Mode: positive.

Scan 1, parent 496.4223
89.0589:36 101.0571:28 133.0884:123 134.0908:28 151.0958:29 177.1117:86 227.2319:30 239.1511:61 276.1679:32 283.1756:999[C12H27O7+] 284.1761:147 285.1810:24 479.3910:122[C26H55O7+ (NH3 lost)] 480.3839:62[C25H54NO7+ (CH4 lost)] 494.3719:24 494.4154:30 494.5640:35 496.4212:543[C26H58NO7+ precursor]
-> Ion C26H58NO7+, likely [M+NH4]+ of C26H54O7; structure open. Eluted at 7.3 min.
Candidates for C26H54O7 [M+NH4]+, with the chance of each: 3,6,9,12,15,18-Hexaoxadotriacontan-1-ol, CCCCCCCCCCCCCCOCCOCCOCCOCCOCCOCCO: 0.28; CCCCCCCCCCCCC(C)OCCOCCOCCOCCOCCOCCO (in silico): 0.05; other: 0.67

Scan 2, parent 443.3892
95.0860:304[C7H11+] 129.0820:289 133.1004:511[C10H13+] 161.1311:511[C12H17+] 175.1451:273 189.1653:431[C14H21+] 191.1805:999[C14H23+] 192.1844:520 203.1764:466 205.1930:384[C15H25+] 219.1758:279[C15H23O+] 219.2153:301 247.1710:346[C16H23O2+ (C14H28 lost)] 330.2839:276 425.3756:526[C30H49O+ (H2O lost)] 426.3801:628 441.3133:780 443.3924:900[C30H51O2+ precursor]
-> Composition C30H51O2+; not identified further. Eluted at 7.7 min.
Candidates for C30H50O2 [M+H]+, with the chance of each: Betulin, C=C(C)C1CCC2(CO)CCC3(C)C(CCC4C5(C)CCC(O)C(C)(C)C5CCC43C)C12: 0.24; CC12CCC3(C)CCC4(C)C(CCC5C6(C)CCC(O)C(C)(C)C6CCC54C)C3(C1)OC2: 0.05; Uvaol, CC1CCC2(CO)CCC3(C)C(=CCC4C5(C)CCC(O)C(C)(C)C5CCC43C)C2C1C: 0.03; other: 0.68

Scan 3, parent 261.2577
81.0720:239 95.0869:258[C7H11+ (C12H22 lost)] 97.1012:87[C7H13+ (C12H20 lost)] 109.1018:495[C8H13+ (C11H20 lost)] 111.1189:241 123.1170:199[C9H15+ (C10H18 lost)] 137.1330:272[C10H17+ (C9H16 lost)] 149.1352:112 149.1586:61 151.1474:486[C11H19+ (C8H14 lost)] 163.1467:166[C12H19+ (C7H14 lost)] 165.1642:280[C12H21+ (C7H12 lost)] 177.1625:286[C13H21+ (C6H12 lost)] 179.1827:102 191.1772:167[C14H23+ (C5H10 lost)] 205.1934:325[C15H25+ (C4H8 lost)] 206.1975:78 261.2562:999[C19H33+ precursor]
-> Composition C19H33+; not identified further. Eluted at 7.7 min.

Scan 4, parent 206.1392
76.0763:24[C3H10NO+ (C6H10O3 lost)] 110.0718:29 114.0630:23 143.0861:19 152.1072:31[C9H14NO+ (3 H2O lost)] 170.1163:69[C9H16NO2+ (2 H2O lost)] 174.1116:38[C8H16NO3+ (CH4O lost)] 188.1266:153[C9H18NO3+ (H2O lost)] 189.1304:20 206.1375:999[C9H20NO4+ precursor]
-> Composition C9H20NO4+; not identified further. Eluted at 7.9 min.

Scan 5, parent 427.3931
80.9446:139 95.0863:122[C7H11+] 107.0888:125 109.1007:369[C8H13+] 123.1089:137 123.1469:157 139.1602:162 149.1319:143[C11H17+] 163.1497:206[C12H19+] 191.1784:895[C14H23+] 205.1959:206[C15H25+] 207.1736:124[C14H23O+] 207.2064:162 219.2061:511 263.1920:150 308.2569:132 409.3817:501[C30H49+ (H2O lost)] 427.3956:999[C30H51O+ precursor]
-> Composition C30H51O+; not identified further. Likely class: Prenol lipids. Eluted at 7.9 min.
Candidates for C30H50O [M+H]+, with the chance of each: Isoarborinol, CC(C)C1CCC2C1(C)CCC1(C)C3CCC4C(C)(CCC(O)C4(C)C)C3=CCC21C: 0.06; beta-amyrin, CC1(C)CCC2(C)CCC3(C)C(=CCC4C5(C)CCC(O)C(C)(C)C5CCC43C)C2C1: 0.06; CC1CCC2(C)CCC3(C)C(=CCC4C5(C)C(O)CCC(C)(C)C5CCC43C)C2C1C: 0.04; other: 0.84

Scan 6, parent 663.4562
228.1255:128 251.0469:57 327.0787:253 328.0774:73 383.1436:408[C22H24O4P+] 439.2007:370[C26H32O4P+] 440.2070:144 495.2619:531[C30H40O4P+ (C12H24 lost)] 496.2667:246 497.2760:83[C30H42O4P+ (C12H22 lost)] 551.3261:508[C34H48O4P+ (C8H16 lost)] 552.3294:184 553.3231:76 607.3917:365[C38H56O4P+ (C4H8 lost)] 607.4370:55 608.3922:66 609.3944:73 663.4553:999[C42H64O4P+ precursor]
-> Composition C42H64O4P+; not identified further. Eluted at 9.4 min.

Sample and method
Organism: Homo sapiens
Instrument: maXis
Preparation in this study: Skin swab extracts analysed by LC-MS/MS on a maXis qTOF instrument.
Material: skin swab extract
Title: skin swabs
